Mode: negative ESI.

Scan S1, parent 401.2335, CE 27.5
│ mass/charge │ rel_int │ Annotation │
│ 57.0345 │ 480 │ C3H5O- │
│ 69.0915 │ 182 │  │
│ 95.0502 │ 180 │ C6H7O- │
│ 99.0452 │ 685 │ C5H7O2- │
│ 271.2073 │ 199 │ C19H27O- (C5H6O4 lost) │
│ 299.2017 │ 999 │ C20H27O2- (C4H6O3 lost) │
│ 339.2330 │ 989 │ C23H31O2- (CH2O3 lost) │
│ 343.1915 │ 890 │ C21H27O4- (C3H6O lost) │
│ 383.2224 │ 966 │ C24H31O4- (H2O lost) │
│ 401.2338 │ 990 │ C24H33O5- (precursor) │
-> C24H33O5-; most likely C24H34O5 as [M-H]-. No structure assigned.

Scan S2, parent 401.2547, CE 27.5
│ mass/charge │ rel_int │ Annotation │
│ 59.0138 │ 483 │ C2H3O2- │
│ 71.0139 │ 999 │ C3H3O2- │
│ 73.0295 │ 312 │ C3H5O2- │
│ 83.0139 │ 188 │ C4H3O2- │
│ 85.0296 │ 466 │ C4H5O2- │
│ 89.0245 │ 179 │ C3H5O3- │
│ 101.0245 │ 889 │ C4H5O3- │
│ 113.0246 │ 464 │ C5H5O3- │
│ 161.0456 │ 359 │ C6H9O5- │
│ 401.2550 │ 352 │ C21H37O7- (precursor) │
-> Ion formula C21H37O7-; adduct and structure open. Class: Prenol lipids.

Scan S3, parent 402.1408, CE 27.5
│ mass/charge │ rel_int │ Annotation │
│ 59.0138 │ 999 │ C2H3O2- │
│ 61.9883 │ 194 │  │
│ 71.0139 │ 650 │ C3H3O2- │
│ 89.0245 │ 899 │ C3H5O3- │
│ 101.0245 │ 436 │ C4H5O3- │
│ 113.0247 │ 335 │ C5H5O3- │
│ 119.0352 │ 394 │ C4H7O4- │
│ 179.0715 │ 377 │ C10H11O3- │
│ 191.0564 │ 558 │ C7H11O6- │
│ 373.1884 │ 195 │  │
-> Best ion formula, uncertain: C17H24NO10-.

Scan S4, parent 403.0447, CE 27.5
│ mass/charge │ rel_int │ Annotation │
│ 78.9591 │ 606 │ O3P- │
│ 96.9605 │ 161 │  │
│ 96.9697 │ 999 │ H2O4P- │
│ 125.0245 │ 413 │ C6H5O3- │
│ 137.0246 │ 224 │ C7H5O3- │
│ 139.0401 │ 95 │ C7H7O3- │
│ 153.0193 │ 115 │ C7H5O4- │
│ 167.0349 │ 139 │ C8H7O4- │
│ 179.0350 │ 115 │ C9H7O4- │
│ 305.0669 │ 659 │ C15H13O7- (H3PO4 lost) │
-> Ion formula C15H16O11P-; adduct and structure open.

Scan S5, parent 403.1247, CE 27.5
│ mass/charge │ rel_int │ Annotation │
│ 59.0138 │ 27 │  │
│ 68.9939 │ 23 │  │
│ 108.0218 │ 296 │ C6H4O2-• │
│ 123.0453 │ 151 │ C7H7O2- │
│ 152.0116 │ 584 │ C7H4O4-• │
│ 167.0350 │ 999 │ C8H7O4- │
│ 168.0384 │ 51 │  │
│ 208.0370 │ 30 │  │
│ 223.0611 │ 74 │ C11H11O5- (C6H12O6 lost) │
│ 403.1241 │ 102 │ C17H23O11- (precursor) │
-> Ion formula C17H23O11-; adduct and structure open. Class: Tannins.

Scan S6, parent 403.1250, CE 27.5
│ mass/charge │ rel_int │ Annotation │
│ 59.0138 │ 260 │ C2H3O2- │
│ 138.0324 │ 209 │ C7H6O3-• │
│ 165.0194 │ 285 │ C8H5O4- │
│ 180.0066 │ 221 │  │
│ 193.0144 │ 262 │ C9H5O5- │
│ 195.0300 │ 515 │ C9H7O5- │
│ 208.0378 │ 329 │ C10H8O5-• │
│ 223.0613 │ 999 │ C11H11O5- (C6H12O6 lost) │
│ 373.1140 │ 953 │ C16H21O10- (CH2O lost) │
│ 403.1240 │ 404 │ C17H23O11- (precursor) │
-> C17H23O11-; most likely C17H24O11 as [M-H]-. No structure assigned.
Chance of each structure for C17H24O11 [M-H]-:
- COc1cc(C(=O)C(CO)OC2OC(CO)C(O)C(O)C2O)cc(OC)c1O (in silico) 12%
- none of these 88%

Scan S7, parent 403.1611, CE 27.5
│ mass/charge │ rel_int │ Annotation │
│ 59.0138 │ 999 │ C2H3O2- │
│ 71.0138 │ 104 │ C3H3O2- │
│ 85.0297 │ 39 │  │
│ 89.0246 │ 79 │ C3H5O3- │
│ 101.0247 │ 55 │ C4H5O3- │
│ 113.0244 │ 48 │ C5H5O3- │
│ 119.0352 │ 33 │  │
│ 161.0458 │ 65 │ C6H9O5- │
│ 166.0637 │ 116 │ C9H10O3-• │
│ 181.0874 │ 124 │ C10H13O3- │
-> Ion formula C18H27O10-; adduct and structure open.

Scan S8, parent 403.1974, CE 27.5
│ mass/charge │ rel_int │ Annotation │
│ 59.0138 │ 999 │ C2H3O2- │
│ 71.0138 │ 846 │ C3H3O2- │
│ 85.0295 │ 215 │ C4H5O2- │
│ 89.0245 │ 769 │ C3H5O3- │
│ 101.0246 │ 519 │ C4H5O3- │
│ 113.0246 │ 322 │ C5H5O3- │
│ 119.0351 │ 414 │ C4H7O4- │
│ 152.0117 │ 275 │ C7H4O4-• │
│ 167.0350 │ 480 │ C8H7O4- │
│ 403.1983 │ 549 │ C19H31O9- (precursor) │
-> Ion formula C19H31O9-; adduct and structure open.

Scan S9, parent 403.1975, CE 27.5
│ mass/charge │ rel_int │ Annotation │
│ 59.0139 │ 999 │ C2H3O2- │
│ 71.0139 │ 862 │ C3H3O2- │
│ 73.0295 │ 287 │ C3H5O2- │
│ 85.0296 │ 359 │ C4H5O2- │
│ 89.0245 │ 300 │ C3H5O3- │
│ 101.0245 │ 601 │ C4H5O3- │
│ 113.0246 │ 345 │ C5H5O3- │
│ 161.0458 │ 338 │ C6H9O5- │
│ 241.1084 │ 352 │  │
│ 403.1985 │ 271 │ C19H31O9- (precursor) │
-> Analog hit: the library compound | CC(O)C=CC1C(C)C(OC2OC(CO)C(O)C(O)C2O)C(O)CC1(C)C | [M-H]- | delta +13.9793 | +O -H2. So [M-H]- of C19H32O9. Likely change: CH2 oxidized to a carbonyl. Treat the relationship as a lead only.

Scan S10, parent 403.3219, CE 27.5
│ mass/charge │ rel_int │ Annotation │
│ 61.9884 │ 29 │  │
│ 93.0351 │ 13 │  │
│ 359.3321 │ 999 │ C25H43O- (CO2 lost) │
│ 360.3358 │ 136 │  │
│ 403.3216 │ 580 │ C26H43O3- (precursor) │
-> C26H43O3-; most likely C26H44O3 as [M-H]-. No structure assigned.
Chance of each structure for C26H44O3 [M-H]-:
- 6-Nonadecylsalcylic acid, CCCCCCCCCCCCCCCCCCCc1cccc(O)c1C(=O)O 13%
- none of these 87%

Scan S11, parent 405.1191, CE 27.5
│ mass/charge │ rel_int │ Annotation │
│ 59.0139 │ 78 │ C2H3O2- │
│ 71.0139 │ 63 │  │
│ 81.0346 │ 100 │  │
│ 83.0139 │ 46 │ C4H3O2- │
│ 107.0140 │ 71 │  │
│ 125.0246 │ 114 │ C6H5O3- │
│ 151.0039 │ 171 │  │
│ 199.0766 │ 135 │ C13H11O2- │
│ 243.0663 │ 999 │ C14H11O4- (C6H10O5 lost) │
│ 244.0697 │ 79 │  │
-> Level 3: related to the [M-H]- ion of garcimangosone D, O=C(c1ccccc1)c1c(O)cc(O)cc1OC1OC(CO)C(O)C(O)C1O, with +CH2 (+14.0157 Da). That gives C20H22O9 ([M-H]-). The formula is firmer than the structure.

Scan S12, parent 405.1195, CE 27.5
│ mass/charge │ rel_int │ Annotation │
│ 69.0346 │ 528 │  │
│ 79.0190 │ 281 │ C5H3O- │
│ 97.0296 │ 342 │  │
│ 107.0140 │ 667 │  │
│ 123.0090 │ 179 │  │
│ 125.0246 │ 587 │  │
│ 151.0038 │ 699 │  │
│ 153.0196 │ 170 │ C7H5O4- │
│ 242.0587 │ 999 │ C14H10O4-• │
│ 243.0658 │ 468 │ C14H11O4- (C6H10O5 lost) │
-> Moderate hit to trichocarpin, O=C(OCc1ccccc1)c1cc(O)ccc1OC1OC(CO)C(O)C(O)C1O; C20H22O9 as [M-H]-. The formula is firmer than the structure.

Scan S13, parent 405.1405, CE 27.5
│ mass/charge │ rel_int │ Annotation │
│ 57.0345 │ 438 │ C3H5O- │
│ 59.0138 │ 318 │ C2H3O2- │
│ 69.0455 │ 93 │  │
│ 71.0139 │ 94 │ C3H3O2- │
│ 73.0296 │ 117 │ C3H5O2- │
│ 99.0453 │ 999 │ C5H7O2- │
│ 101.0245 │ 169 │ C4H5O3- │
│ 125.0246 │ 168 │ C6H5O3- │
│ 183.1028 │ 131 │ C10H15O3- │
│ 243.1237 │ 246 │ C12H19O5- (C5H6O6 lost) │
-> Ion formula C17H25O11-; adduct and structure open.

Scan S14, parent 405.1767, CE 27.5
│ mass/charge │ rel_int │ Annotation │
│ 59.0139 │ 999 │ C2H3O2- │
│ 71.0139 │ 238 │ C3H3O2- │
│ 73.0295 │ 59 │ C3H5O2- │
│ 85.0295 │ 95 │ C4H5O2- │
│ 89.0244 │ 50 │ C3H5O3- │
│ 101.0245 │ 131 │ C4H5O3- │
│ 113.0246 │ 95 │ C5H5O3- │
│ 159.0302 │ 32 │  │
│ 161.0457 │ 288 │ C6H9O5- │
│ 345.1543 │ 54 │  │
-> Ion formula C18H29O10-; adduct and structure open.

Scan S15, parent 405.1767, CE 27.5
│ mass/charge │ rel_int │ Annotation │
│ 59.0138 │ 999 │ C2H3O2- │
│ 71.0138 │ 209 │ C3H3O2- │
│ 73.0295 │ 49 │ C3H5O2- │
│ 85.0295 │ 90 │ C4H5O2- │
│ 89.0246 │ 27 │  │
│ 99.0090 │ 28 │  │
│ 101.0245 │ 105 │ C4H5O3- │
│ 113.0246 │ 95 │ C5H5O3- │
│ 161.0456 │ 261 │ C6H9O5- │
│ 345.1549 │ 54 │  │
-> Ion formula C18H29O10-; adduct and structure open.

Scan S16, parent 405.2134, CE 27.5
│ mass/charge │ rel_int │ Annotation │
│ 59.0138 │ 300 │ C2H3O2- │
│ 71.0139 │ 205 │ C3H3O2- │
│ 85.0295 │ 92 │ C4H5O2- │
│ 89.0245 │ 120 │ C3H5O3- │
│ 101.0245 │ 143 │ C4H5O3- │
│ 113.0246 │ 74 │ C5H5O3- │
│ 119.0350 │ 49 │ C4H7O4- │
│ 155.1443 │ 76 │  │
│ 199.1340 │ 168 │  │
│ 405.2129 │ 999 │ C19H33O9- (precursor) │
-> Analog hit: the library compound | CC(CCC1C(C(=O)O)=CC(=O)CC1(C)C)OC1OC(CO)C(O)C(O)C1O | [M-H]- | delta +4.0313 | +H4. Formula C19H34O9, [M-H]-. Probably four more hydrogens; the site is not known. The formula is firmer than the structure.

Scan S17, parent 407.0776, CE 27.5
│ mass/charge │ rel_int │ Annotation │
│ 185.1183 │ 207 │  │
│ 227.0350 │ 173 │ C13H7O4- (C9H8O4 lost) │
│ 243.0298 │ 139 │ C13H7O5- (C9H8O3 lost) │
│ 245.1394 │ 186 │  │
│ 255.0300 │ 690 │  │
│ 256.0369 │ 235 │  │
│ 257.0453 │ 116 │ C14H9O5- (C8H6O3 lost) │
│ 283.0250 │ 95 │  │
│ 285.0407 │ 141 │ C15H9O6- (C7H6O2 lost) │
│ 407.0774 │ 999 │ C22H15O8- (precursor) │
-> C22H15O8-; most likely C22H16O8 as [M-H]-. No structure assigned. Class: Flavonoids.

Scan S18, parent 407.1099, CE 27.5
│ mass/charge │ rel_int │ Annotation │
│ 59.0138 │ 462 │ C2H3O2- │
│ 243.0407 │ 220 │ C12H7N2O4- (C6H12O5 lost) │
│ 257.0565 │ 170 │ C13H9N2O4- (C5H10O5 lost) │
│ 259.0732 │ 425 │ C13H11N2O4- (C5H8O5 lost) │
│ 271.0727 │ 249 │ C14H11N2O4- (C4H8O5 lost) │
│ 287.1039 │ 760 │ C15H15N2O4- (C3H4O5 lost) │
│ 313.0833 │ 999 │ C16H13N2O5- (C2H6O4 lost) │
│ 331.0938 │ 541 │ C16H15N2O6- (C2H4O3 lost) │
│ 375.0842 │ 206 │ C17H15N2O8- (CH4O lost) │
│ 407.1115 │ 556 │ C18H19N2O9- (precursor) │
-> C18H19N2O9-; most likely C18H20N2O9 as [M-H]-. No structure assigned.

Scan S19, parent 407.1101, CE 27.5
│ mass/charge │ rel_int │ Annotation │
│ 59.0138 │ 708 │ C2H3O2- │
│ 71.0139 │ 163 │ C3H3O2- │
│ 243.0418 │ 200 │ C12H7N2O4- (C6H12O5 lost) │
│ 259.0726 │ 450 │ C13H11N2O4- (C5H8O5 lost) │
│ 271.0725 │ 193 │ C14H11N2O4- (C4H8O5 lost) │
│ 287.1039 │ 739 │ C15H15N2O4- (C3H4O5 lost) │
│ 313.0832 │ 999 │ C16H13N2O5- (C2H6O4 lost) │
│ 331.0937 │ 585 │ C16H15N2O6- (C2H4O3 lost) │
│ 375.0830 │ 167 │ C17H15N2O8- (CH4O lost) │
│ 407.1098 │ 422 │ C18H19N2O9- (precursor) │
-> C18H19N2O9-; most likely C18H20N2O9 as [M-H]-. No structure assigned.

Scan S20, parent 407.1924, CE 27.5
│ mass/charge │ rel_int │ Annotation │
│ 59.0138 │ 999 │ C2H3O2- │
│ 71.0138 │ 493 │ C3H3O2- │
│ 73.0295 │ 337 │ C3H5O2- │
│ 85.0295 │ 165 │ C4H5O2- │
│ 89.0245 │ 431 │ C3H5O3- │
│ 101.0245 │ 526 │ C4H5O3- │
│ 103.0402 │ 250 │ C4H7O3- │
│ 119.0351 │ 191 │ C4H7O4- │
│ 163.0613 │ 372 │ C6H11O5- │
│ 205.0717 │ 303 │ C8H13O6- │
-> Ion formula C18H31O10-; adduct and structure open.

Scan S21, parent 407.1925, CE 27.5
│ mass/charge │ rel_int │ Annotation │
│ 59.0138 │ 999 │ C2H3O2- │
│ 71.0139 │ 139 │ C3H3O2- │
│ 85.0296 │ 59 │ C4H5O2- │
│ 89.0244 │ 59 │ C3H5O3- │
│ 101.0247 │ 90 │ C4H5O3- │
│ 113.0244 │ 51 │ C5H5O3- │
│ 161.0460 │ 81 │ C6H9O5- │
│ 256.0378 │ 43 │  │
│ 347.1711 │ 430 │ C16H27O8- (C2H4O2 lost) │
│ 348.1749 │ 49 │  │
-> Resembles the [M+CH3COO]- spectrum of 2-(hydroxymethyl)-6-[[(1R,4S)-2,2,4-trimethyl-3-oxabicyclo[2.2.2]octan-5-yl]oxy]oxane-3,4,5-triol (CC1(C)OC2(C)CCC1CC2OC1OC(CO)C(O)C(O)C1O, m/z 391.1974); the precursor differs by +O. Formula C16H28O8, [M+CH3COO]-. Reads as an extra oxygen (hydroxylated or oxidized form). The link is tentative.

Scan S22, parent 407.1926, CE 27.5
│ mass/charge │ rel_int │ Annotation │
│ 59.0139 │ 880 │ C2H3O2- │
│ 69.0620 │ 165 │  │
│ 71.0138 │ 97 │ C3H3O2- │
│ 113.0250 │ 100 │ C5H5O3- │
│ 183.1385 │ 106 │ C11H19O2- │
│ 185.1184 │ 999 │ C10H17O3- │
│ 195.0659 │ 99 │ C10H11O4- │
│ 227.1306 │ 98 │  │
│ 245.1401 │ 156 │ C12H21O5- (C6H10O5 lost) │
│ 407.1934 │ 189 │ C18H31O10- (precursor) │
-> Ion formula C18H31O10-; adduct and structure open.

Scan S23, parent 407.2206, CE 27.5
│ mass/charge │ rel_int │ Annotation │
│ 78.9591 │ 999 │ O3P- │
│ 96.9604 │ 15 │  │
│ 96.9697 │ 95 │ H2O4P- │
│ 109.0298 │ 23 │  │
│ 150.9808 │ 13 │  │
│ 152.9960 │ 793 │ C3H6O5P- │
│ 153.9997 │ 20 │  │
│ 171.0065 │ 580 │ C3H8O6P- │
│ 172.0103 │ 11 │  │
│ 407.2217 │ 21 │ C19H36O7P- (precursor) │
-> Ion formula C19H36O7P-; adduct and structure open. Class: Glycerophospholipids.

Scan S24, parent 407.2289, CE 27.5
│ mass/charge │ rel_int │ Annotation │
│ 59.0138 │ 362 │ C2H3O2- │
│ 71.0138 │ 385 │ C3H3O2- │
│ 73.0295 │ 165 │ C3H5O2- │
│ 85.0296 │ 157 │ C4H5O2- │
│ 89.0245 │ 133 │ C3H5O3- │
│ 101.0245 │ 286 │ C4H5O3- │
│ 113.0246 │ 149 │ C5H5O3- │
│ 161.0456 │ 135 │ C6H9O5- │
│ 245.1758 │ 999 │ C13H25O4- (C6H10O5 lost) │
│ 407.2288 │ 594 │ C19H35O9- (precursor) │
-> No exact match. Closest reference: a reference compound, CC(O)C=CC1C(C)C(OC2OC(CO)C(O)C(O)C2O)C(O)CC1(C)C ([M-H]- 389.2181), shifted by +18.0106 (+H2O). Ion formula C19H35O9-. Treat the relationship as a lead only.

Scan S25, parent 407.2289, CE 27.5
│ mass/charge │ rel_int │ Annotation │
│ 59.0138 │ 362 │ C2H3O2- │
│ 71.0138 │ 385 │ C3H3O2- │
│ 73.0295 │ 165 │ C3H5O2- │
│ 85.0296 │ 157 │ C4H5O2- │
│ 89.0245 │ 133 │ C3H5O3- │
│ 101.0245 │ 286 │ C4H5O3- │
│ 113.0246 │ 149 │ C5H5O3- │
│ 161.0456 │ 135 │ C6H9O5- │
│ 245.1758 │ 999 │ C13H25O4- (C6H10O5 lost) │
│ 407.2288 │ 594 │ C19H35O9- (precursor) │
-> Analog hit: a known compound | CC(O)C=CC1C(C)C(OC2OC(CO)C(O)C(O)C2O)C(O)CC1(C)C | [M-H]- | delta +18.0106 | +H2O. Ion formula C19H35O9-. The formula is firmer than the structure.

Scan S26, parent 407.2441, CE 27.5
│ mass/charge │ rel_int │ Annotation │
│ 57.0345 │ 76 │ C3H5O- │
│ 59.0138 │ 58 │ C2H3O2- │
│ 285.2225 │ 147 │ C20H29O- (C3H6O5 lost) │
│ 303.2330 │ 134 │ C20H31O2- (C3H4O4 lost) │
│ 329.2131 │ 27 │ C21H29O3- (C2H6O3 lost) │
│ 345.2438 │ 376 │ C22H33O3- (CH2O3 lost) │
│ 346.2468 │ 53 │  │
│ 363.2544 │ 170 │ C22H35O4- (CO2 lost) │
│ 389.2335 │ 55 │ C23H33O5- (H2O lost) │
│ 407.2443 │ 999 │ C23H35O6- (precursor) │
-> C23H35O6-; most likely C23H36O6 as [M-H]-. No structure assigned.

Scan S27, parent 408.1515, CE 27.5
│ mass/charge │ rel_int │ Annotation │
│ 59.0139 │ 258 │ C2H3O2- │
│ 61.9883 │ 999 │  │
│ 71.0139 │ 125 │ C3H3O2- │
│ 89.0245 │ 76 │ C3H5O3- │
│ 173.0454 │ 73 │ C7H9O5- │
│ 187.0398 │ 264 │ C11H7O3- │
│ 191.0564 │ 233 │ C7H11O6- │
│ 202.0635 │ 445 │ C12H10O3-• │
│ 203.0711 │ 87 │ C12H11O3- │
│ 229.0873 │ 184 │ C14H13O3- (C2H13NO8 lost) │
-> Level 4: C16H26NO11-.

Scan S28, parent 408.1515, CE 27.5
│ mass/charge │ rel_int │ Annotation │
│ 59.0138 │ 289 │ C2H3O2- │
│ 61.9883 │ 999 │  │
│ 71.0138 │ 81 │ C3H3O2- │
│ 101.0246 │ 67 │ C4H5O3- │
│ 187.0405 │ 133 │ C11H7O3- │
│ 191.0562 │ 197 │ C7H11O6- │
│ 202.0637 │ 268 │ C12H10O3-• │
│ 203.0713 │ 79 │ C12H11O3- │
│ 229.0879 │ 108 │ C14H13O3- (C2H13NO8 lost) │
│ 366.1847 │ 74 │  │
-> Formula only (level 4): ion C16H26NO11-; adduct uncertain.

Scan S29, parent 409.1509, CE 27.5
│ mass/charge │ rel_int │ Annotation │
│ 59.0139 │ 84 │ C2H3O2- │
│ 122.0378 │ 90 │  │
│ 149.0245 │ 387 │ C8H5O3- │
│ 150.0325 │ 604 │ C8H6O3-• │
│ 164.0479 │ 94 │  │
│ 165.0558 │ 999 │ C9H9O3- │
│ 195.0664 │ 189 │ C10H11O4- │
│ 286.0855 │ 65 │  │
│ 301.1084 │ 142 │ C17H17O5- (C3H8O4 lost) │
│ 361.1295 │ 382 │ C19H21O7- (CH4O2 lost) │
-> C20H25O9-; most likely C20H26O9 as [M-H]-. No structure assigned.
Chance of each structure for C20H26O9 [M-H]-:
- COc1cc(C(O)C(CO)Oc2ccc(C(O)C(O)CO)cc2OC)ccc1O 49%
- none of these 51%

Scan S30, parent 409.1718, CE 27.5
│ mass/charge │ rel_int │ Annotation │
│ 59.0138 │ 751 │ C2H3O2- │
│ 71.0139 │ 905 │ C3H3O2- │
│ 73.0295 │ 303 │ C3H5O2- │
│ 85.0295 │ 420 │ C4H5O2- │
│ 89.0245 │ 234 │ C3H5O3- │
│ 101.0245 │ 999 │ C4H5O3- │
│ 113.0246 │ 397 │ C5H5O3- │
│ 161.0457 │ 458 │ C6H9O5- │
│ 247.1187 │ 521 │ C11H19O6- (C6H10O5 lost) │
│ 409.1714 │ 496 │ C17H29O11- (precursor) │
-> Ion formula C17H29O11-; adduct and structure open.

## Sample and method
Species named by the depositors: Schisandra chinensis
Mass spectrometer: Q Exactive
Study: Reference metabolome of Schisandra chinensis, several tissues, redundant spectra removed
